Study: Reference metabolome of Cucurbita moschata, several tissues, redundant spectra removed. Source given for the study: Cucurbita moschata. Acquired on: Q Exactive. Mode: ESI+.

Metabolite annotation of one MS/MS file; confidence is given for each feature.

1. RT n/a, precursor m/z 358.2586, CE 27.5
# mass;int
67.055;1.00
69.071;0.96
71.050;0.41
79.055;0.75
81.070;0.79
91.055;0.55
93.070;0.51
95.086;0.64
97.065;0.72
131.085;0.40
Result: C19H36NO5+; most likely C19H32O5 as [M+NH4]+. No structure assigned.
Annotated peaks: 131.085: C10H11+ | 97.065: C6H9O+ | 95.086: C7H11+ | 93.070: C7H9+ | 91.055: C7H7+ | 81.070: C6H9+ | 79.055: C6H7+ | 71.050: C4H7O+ | 69.071: C5H9+ | 67.055: C5H7+

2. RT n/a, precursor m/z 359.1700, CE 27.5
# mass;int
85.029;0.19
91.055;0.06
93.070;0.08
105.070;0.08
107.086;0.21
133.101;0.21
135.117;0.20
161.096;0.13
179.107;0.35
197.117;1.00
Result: C17H27O8+; most likely C17H26O8 as [M+H]+. No structure assigned.
Annotated peaks: 197.117: C11H17O3+ | 179.107: C11H15O2+ | 161.096: C11H13O+ | 135.117: C10H15+ | 133.101: C10H13+ | 107.086: C8H11+ | 105.070: C8H9+ | 93.070: C7H9+ | 91.055: C7H7+ | 85.029: C4H5O2+
Candidates for C17H26O8 [M+H]+, with the chance of each: CC1(C)CC(OC2OC(CO)C(O)C(O)C2O)CC2(C)OC(=O)C=C12: 38% | other: 62%

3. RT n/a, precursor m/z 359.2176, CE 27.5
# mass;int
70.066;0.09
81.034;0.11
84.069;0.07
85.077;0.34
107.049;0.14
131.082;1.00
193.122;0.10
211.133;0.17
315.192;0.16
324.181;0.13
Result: Ion formula probably C17H31N2O6+.
Annotated peaks: 324.181: C17H26NO5+ (H2O + NH3 lost) | 315.192: C15H27N2O5+ (C2H4O lost) | 211.133: C12H19O3+ | 193.122: C12H17O2+ | 131.082: C5H11N2O2+ | 107.049: C7H7O+ | 85.077: C4H9N2+ | 81.034: C5H5O+ | 70.066: C4H8N+

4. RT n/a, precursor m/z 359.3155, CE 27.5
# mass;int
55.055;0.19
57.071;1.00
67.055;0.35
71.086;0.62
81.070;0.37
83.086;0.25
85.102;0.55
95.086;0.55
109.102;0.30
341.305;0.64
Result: C21H42O4, seen as [M+H]+: MG 18:0.
Annotated peaks: 341.305: C21H41O3+ (H2O lost) | 109.102: C8H13+ | 95.086: C7H11+ | 85.102: C6H13+ | 83.086: C6H11+ | 81.070: C6H9+ | 71.086: C5H11+ | 67.055: C5H7+ | 57.071: C4H9+ | 55.055: C4H7+

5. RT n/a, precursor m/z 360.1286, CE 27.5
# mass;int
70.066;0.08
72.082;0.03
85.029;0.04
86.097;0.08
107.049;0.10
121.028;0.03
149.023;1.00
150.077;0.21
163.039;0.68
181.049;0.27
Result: Composition C15H22NO9+; not identified further. Likely class: Organooxygen compounds.
Annotated peaks: 181.049: C9H9O4+ | 163.039: C9H7O3+ | 150.077: C5H12NO4+ | 149.023: C8H5O3+ | 107.049: C7H7O+ | 85.029: C4H5O2+

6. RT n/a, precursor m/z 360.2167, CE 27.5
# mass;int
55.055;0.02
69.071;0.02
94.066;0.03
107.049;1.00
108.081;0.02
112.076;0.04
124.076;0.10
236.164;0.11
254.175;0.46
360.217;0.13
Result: Composition C21H30NO4+; not identified further.
Annotated peaks: 360.217: precursor | 254.175: C14H24NO3+ | 236.164: C14H22NO2+ | 124.076: C7H10NO+ | 107.049: C7H7O+

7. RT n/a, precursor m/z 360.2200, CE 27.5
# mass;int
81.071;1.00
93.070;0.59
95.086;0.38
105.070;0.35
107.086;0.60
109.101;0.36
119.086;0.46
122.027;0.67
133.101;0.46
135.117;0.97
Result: C18H34NO4S+; most likely C18H33NO4S as [M+H]+. No structure assigned.
Annotated peaks: 135.117: C10H15+ | 133.101: C10H13+ | 122.027: C3H8NO2S+ | 119.086: C9H11+ | 109.101: C8H13+ | 107.086: C8H11+ | 105.070: C8H9+ | 95.086: C7H11+ | 93.070: C7H9+ | 81.071: C6H9+
Candidates for C18H33NO4S [M+H]+, with the chance of each: CC(=CCSCC(N)C(=O)O)CCC=C(C)CCC(O)C(C)(C)O (in silico): 14% | other: 86%

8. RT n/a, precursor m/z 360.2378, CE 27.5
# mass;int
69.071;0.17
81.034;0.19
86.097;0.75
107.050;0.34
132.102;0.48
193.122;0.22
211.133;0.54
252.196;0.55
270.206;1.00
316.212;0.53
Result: C18H34NO6+; most likely C18H33NO6 as [M+H]+. No structure assigned. Likely class: Carboxylic acids and derivatives.
Annotated peaks: 316.212: C16H30NO5+ (C2H4O lost) | 270.206: C15H28NO3+ (C3H6O3 lost) | 252.196: C15H26NO2+ | 211.133: C12H19O3+ | 193.122: C12H17O2+ | 132.102: C6H14NO2+ | 107.050: C7H7O+ | 86.097: C5H12N+ | 81.034: C5H5O+ | 69.071: C5H9+

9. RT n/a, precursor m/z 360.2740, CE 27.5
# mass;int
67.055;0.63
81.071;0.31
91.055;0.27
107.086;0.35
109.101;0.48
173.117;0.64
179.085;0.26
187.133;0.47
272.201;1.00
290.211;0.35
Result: Composition C19H38NO5+; not identified further.
Annotated peaks: 290.211: C18H28NO2+ (CH10O3 lost) | 272.201: C18H26NO+ (CH12O4 lost) | 187.133: C10H19O3+ | 173.117: C9H17O3+ | 109.101: C8H13+ | 107.086: C8H11+ | 91.055: C7H7+ | 81.071: C6H9+ | 67.055: C5H7+

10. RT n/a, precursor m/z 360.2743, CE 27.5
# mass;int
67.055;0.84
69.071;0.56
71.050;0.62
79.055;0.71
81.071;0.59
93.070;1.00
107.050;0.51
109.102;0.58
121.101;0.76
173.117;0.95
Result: Composition C19H38NO5+; not identified further.
Annotated peaks: 173.117: C9H17O3+ | 121.101: C9H13+ | 109.102: C8H13+ | 107.050: C7H7O+ | 93.070: C7H9+ | 81.071: C6H9+ | 79.055: C6H7+ | 71.050: C4H7O+ | 69.071: C5H9+ | 67.055: C5H7+

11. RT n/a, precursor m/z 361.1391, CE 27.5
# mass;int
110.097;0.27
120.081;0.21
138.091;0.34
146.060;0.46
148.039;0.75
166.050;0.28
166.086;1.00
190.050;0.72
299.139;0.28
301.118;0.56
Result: C18H21N2O6+; most likely C18H20N2O6 as [M+H]+. No structure assigned.
Annotated peaks: 301.118: C16H17N2O4+ (C2H4O2 lost) | 299.139: C17H19N2O3+ (CH2O3 lost) | 190.050: C10H8NO3+ | 166.086: C9H12NO2+ | 166.050: C8H8NO3+ | 148.039: C8H6NO2+ | 146.060: C9H8NO+ | 138.091: C8H12NO+ | 120.081: C8H10N+ | 110.097: C7H12N+

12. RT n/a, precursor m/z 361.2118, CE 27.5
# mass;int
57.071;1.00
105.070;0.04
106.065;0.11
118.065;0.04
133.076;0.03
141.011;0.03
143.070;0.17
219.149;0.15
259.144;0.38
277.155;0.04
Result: C20H29N2O4+; most likely C20H28N2O4 as [M+H]+. No structure assigned. Likely class: Benzene and substituted derivatives.
Annotated peaks: 259.144: C15H19N2O2+ | 219.149: C13H19N2O+ | 143.070: C7H11O3+ | 106.065: C7H8N+ | 57.071: C4H9+

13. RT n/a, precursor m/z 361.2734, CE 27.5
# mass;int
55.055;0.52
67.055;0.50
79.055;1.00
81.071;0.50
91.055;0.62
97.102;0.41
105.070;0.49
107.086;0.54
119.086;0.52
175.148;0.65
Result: Composition C23H37O3+; not identified further.
Annotated peaks: 175.148: C13H19+ | 119.086: C9H11+ | 107.086: C8H11+ | 105.070: C8H9+ | 97.102: C7H13+ | 91.055: C7H7+ | 81.071: C6H9+ | 79.055: C6H7+ | 67.055: C5H7+ | 55.055: C4H7+

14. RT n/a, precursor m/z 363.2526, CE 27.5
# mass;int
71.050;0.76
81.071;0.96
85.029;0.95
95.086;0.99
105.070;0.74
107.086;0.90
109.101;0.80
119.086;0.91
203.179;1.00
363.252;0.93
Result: Composition C22H35O4+; not identified further.
Annotated peaks: 363.252: precursor | 203.179: C15H23+ | 119.086: C9H11+ | 109.101: C8H13+ | 107.086: C8H11+ | 105.070: C8H9+ | 95.086: C7H11+ | 85.029: C4H5O2+ | 81.071: C6H9+ | 71.050: C4H7O+

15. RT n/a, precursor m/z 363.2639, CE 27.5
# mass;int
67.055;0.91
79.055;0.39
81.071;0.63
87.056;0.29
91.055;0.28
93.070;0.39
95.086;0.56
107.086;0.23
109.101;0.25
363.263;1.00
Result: Composition C21H35N2O3+; not identified further.
Annotated peaks: 363.263: precursor | 109.101: C8H13+ | 107.086: C8H11+ | 95.086: C7H11+ | 93.070: C7H9+ | 91.055: C7H7+ | 87.056: C3H7N2O+ | 81.071: C6H9+ | 79.055: C6H7+ | 67.055: C5H7+

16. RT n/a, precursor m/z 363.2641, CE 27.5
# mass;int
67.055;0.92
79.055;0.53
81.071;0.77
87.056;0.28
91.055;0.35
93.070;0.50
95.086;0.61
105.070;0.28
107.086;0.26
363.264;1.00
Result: Composition C21H35N2O3+; not identified further.
Annotated peaks: 363.264: precursor | 107.086: C8H11+ | 105.070: C8H9+ | 95.086: C7H11+ | 93.070: C7H9+ | 91.055: C7H7+ | 87.056: C3H7N2O+ | 81.071: C6H9+ | 79.055: C6H7+ | 67.055: C5H7+

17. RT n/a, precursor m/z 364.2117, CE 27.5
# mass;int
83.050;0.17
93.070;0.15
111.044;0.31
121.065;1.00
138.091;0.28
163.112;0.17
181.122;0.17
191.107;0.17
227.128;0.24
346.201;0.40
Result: C20H30NO5+; most likely C20H29NO5 as [M+H]+. No structure assigned. Likely class: Phenols.
Annotated peaks: 227.128: C12H19O4+ | 191.107: C12H15O2+ | 181.122: C11H17O2+ | 163.112: C11H15O+ | 138.091: C8H12NO+ | 121.065: C8H9O+ | 111.044: C6H7O2+ | 93.070: C7H9+ | 83.050: C5H7O+

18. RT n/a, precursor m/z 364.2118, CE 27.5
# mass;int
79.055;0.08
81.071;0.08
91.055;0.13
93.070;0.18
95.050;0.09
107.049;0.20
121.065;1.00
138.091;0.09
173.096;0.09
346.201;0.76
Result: C20H30NO5+; most likely C20H29NO5 as [M+H]+. No structure assigned. Likely class: Phenols.
Annotated peaks: 346.201: C20H28NO4+ (H2O lost) | 173.096: C12H13O+ | 138.091: C8H12NO+ | 121.065: C8H9O+ | 107.049: C7H7O+ | 95.050: C6H7O+ | 93.070: C7H9+ | 91.055: C7H7+ | 81.071: C6H9+ | 79.055: C6H7+

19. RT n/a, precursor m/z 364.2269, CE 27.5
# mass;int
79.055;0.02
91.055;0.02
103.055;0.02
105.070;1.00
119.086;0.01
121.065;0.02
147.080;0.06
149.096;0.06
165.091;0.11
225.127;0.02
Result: Composition C24H30NO2+; not identified further. Likely class: Benzene and substituted derivatives.
Annotated peaks: 165.091: C10H13O2+ | 149.096: C10H13O+ | 147.080: C10H11O+ | 105.070: C8H9+

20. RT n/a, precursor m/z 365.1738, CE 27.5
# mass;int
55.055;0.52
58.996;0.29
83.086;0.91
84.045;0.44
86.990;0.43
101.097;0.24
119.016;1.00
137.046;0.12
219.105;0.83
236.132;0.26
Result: Ion C15H29N2O6S+; neutral C15H28N2O6S, RDBE 3; structure open.
Annotated peaks: 236.132: C10H22NO3S+ | 219.105: C10H19O3S+ | 119.016: C4H7O2S+ | 101.097: C6H13O+ | 86.990: C3H3OS+ | 84.045: C4H6NO+ | 83.086: C6H11+ | 58.996: C2H3S+ | 55.055: C4H7+

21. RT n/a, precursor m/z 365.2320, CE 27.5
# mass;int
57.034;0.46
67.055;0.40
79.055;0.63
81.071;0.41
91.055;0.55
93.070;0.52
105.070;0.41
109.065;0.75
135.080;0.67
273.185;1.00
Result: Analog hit: 4-acetyloxy-8-(3-oxo-2-pent-2-enylcyclopenten-1-yl)octanoic acid | CCC=CCC1=C(CCCCC(CCC(=O)O)OC(C)=O)CCC1=O | [M+H]+ | delta +14.0157 | +CH2. So [M+H]+ of C21H32O5. Suggests one more CH2 (methylated form or homolog). The scaffold is a hypothesis.
Annotated peaks: 135.080: C9H11O+ | 109.065: C7H9O+ | 105.070: C8H9+ | 93.070: C7H9+ | 91.055: C7H7+ | 81.071: C6H9+ | 79.055: C6H7+ | 67.055: C5H7+ | 57.034: C3H5O+

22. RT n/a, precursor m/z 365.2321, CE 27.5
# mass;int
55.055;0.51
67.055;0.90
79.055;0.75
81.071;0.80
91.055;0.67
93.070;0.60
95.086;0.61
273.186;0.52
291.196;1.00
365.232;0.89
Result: Composition C21H33O5+; not identified further.
Annotated peaks: 365.232: precursor | 291.196: C18H27O3+ (C3H6O2 lost) | 273.186: C18H25O2+ (C3H8O3 lost) | 95.086: C7H11+ | 93.070: C7H9+ | 91.055: C7H7+ | 81.071: C6H9+ | 79.055: C6H7+ | 67.055: C5H7+ | 55.055: C4H7+

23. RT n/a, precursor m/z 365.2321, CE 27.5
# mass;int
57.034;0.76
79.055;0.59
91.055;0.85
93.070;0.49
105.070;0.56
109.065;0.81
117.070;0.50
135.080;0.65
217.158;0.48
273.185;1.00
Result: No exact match. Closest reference: 4-acetyloxy-8-(3-oxo-2-pent-2-enylcyclopenten-1-yl)octanoic acid, CCC=CCC1=C(CCCCC(CCC(=O)O)OC(C)=O)CCC1=O ([M+H]+ 351.2166), shifted by +14.0157 (+CH2). Likely C21H32O5, observed as [M+H]+. Likely change: one more CH2 (methylated form or homolog). The scaffold is a hypothesis.
Annotated peaks: 135.080: C9H11O+ | 117.070: C9H9+ | 109.065: C7H9O+ | 105.070: C8H9+ | 93.070: C7H9+ | 91.055: C7H7+ | 79.055: C6H7+ | 57.034: C3H5O+

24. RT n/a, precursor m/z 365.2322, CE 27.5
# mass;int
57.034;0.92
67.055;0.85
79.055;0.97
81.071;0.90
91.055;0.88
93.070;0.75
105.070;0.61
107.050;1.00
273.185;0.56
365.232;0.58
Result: Composition C21H33O5+; not identified further.
Annotated peaks: 365.232: precursor | 273.185: C18H25O2+ (C3H8O3 lost) | 107.050: C7H7O+ | 105.070: C8H9+ | 93.070: C7H9+ | 91.055: C7H7+ | 81.071: C6H9+ | 79.055: C6H7+ | 67.055: C5H7+ | 57.034: C3H5O+

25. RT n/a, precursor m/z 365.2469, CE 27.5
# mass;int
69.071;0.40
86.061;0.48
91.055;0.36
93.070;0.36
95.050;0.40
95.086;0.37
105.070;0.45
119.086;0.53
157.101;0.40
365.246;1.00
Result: Composition C25H33O2+; not identified further.
Annotated peaks: 365.246: precursor | 157.101: C12H13+ | 119.086: C9H11+ | 105.070: C8H9+ | 95.086: C7H11+ | 95.050: C6H7O+ | 93.070: C7H9+ | 91.055: C7H7+ | 69.071: C5H9+

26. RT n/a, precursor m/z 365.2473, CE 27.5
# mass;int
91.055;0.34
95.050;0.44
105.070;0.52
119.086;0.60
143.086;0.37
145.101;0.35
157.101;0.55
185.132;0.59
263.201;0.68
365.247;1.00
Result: Composition C25H33O2+; not identified further.
Annotated peaks: 365.247: precursor | 263.201: C17H27O2+ | 185.132: C14H17+ | 157.101: C12H13+ | 145.101: C11H13+ | 143.086: C11H11+ | 119.086: C9H11+ | 105.070: C8H9+ | 95.050: C6H7O+ | 91.055: C7H7+

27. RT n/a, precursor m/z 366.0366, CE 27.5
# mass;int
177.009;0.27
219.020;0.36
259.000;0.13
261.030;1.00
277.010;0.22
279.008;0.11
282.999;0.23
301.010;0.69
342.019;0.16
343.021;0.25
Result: Formula only (level 4): ion C15H13FN3O3S2+; adduct uncertain.
Annotated peaks: 301.010: C14H9N2O2S2+ (CH4FNO lost) | 277.010: C12H9N2O2S2+ (C3H4FNO lost) | 259.000: C12H7N2OS2+

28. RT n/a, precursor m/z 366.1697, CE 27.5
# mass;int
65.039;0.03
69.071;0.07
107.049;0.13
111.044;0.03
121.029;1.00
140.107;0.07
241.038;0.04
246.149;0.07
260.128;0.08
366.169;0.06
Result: Ion formula probably C22H24NO4+.
Annotated peaks: 366.169: precursor | 260.128: C15H18NO3+ | 246.149: C15H20NO2+ | 140.107: C8H14NO+ | 121.029: C7H5O2+ | 107.049: C7H7O+ | 69.071: C5H9+

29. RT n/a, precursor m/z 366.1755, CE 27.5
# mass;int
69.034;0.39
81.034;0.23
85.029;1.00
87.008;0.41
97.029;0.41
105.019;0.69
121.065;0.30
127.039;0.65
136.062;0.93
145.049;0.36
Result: Composition C15H28NO9+; not identified further.
Annotated peaks: 145.049: C6H9O4+ | 127.039: C6H7O3+ | 121.065: C8H9O+ | 105.019: C3H5O4+ | 97.029: C5H5O2+ | 87.008: C3H3O3+ | 85.029: C4H5O2+ | 81.034: C5H5O+ | 69.034: C4H5O+

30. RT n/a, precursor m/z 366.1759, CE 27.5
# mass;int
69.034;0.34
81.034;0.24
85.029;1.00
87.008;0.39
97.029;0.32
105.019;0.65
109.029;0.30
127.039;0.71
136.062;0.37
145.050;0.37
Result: Composition C15H28NO9+; not identified further.
Annotated peaks: 145.050: C6H9O4+ | 127.039: C6H7O3+ | 109.029: C6H5O2+ | 105.019: C3H5O4+ | 97.029: C5H5O2+ | 87.008: C3H3O3+ | 85.029: C4H5O2+ | 81.034: C5H5O+ | 69.034: C4H5O+
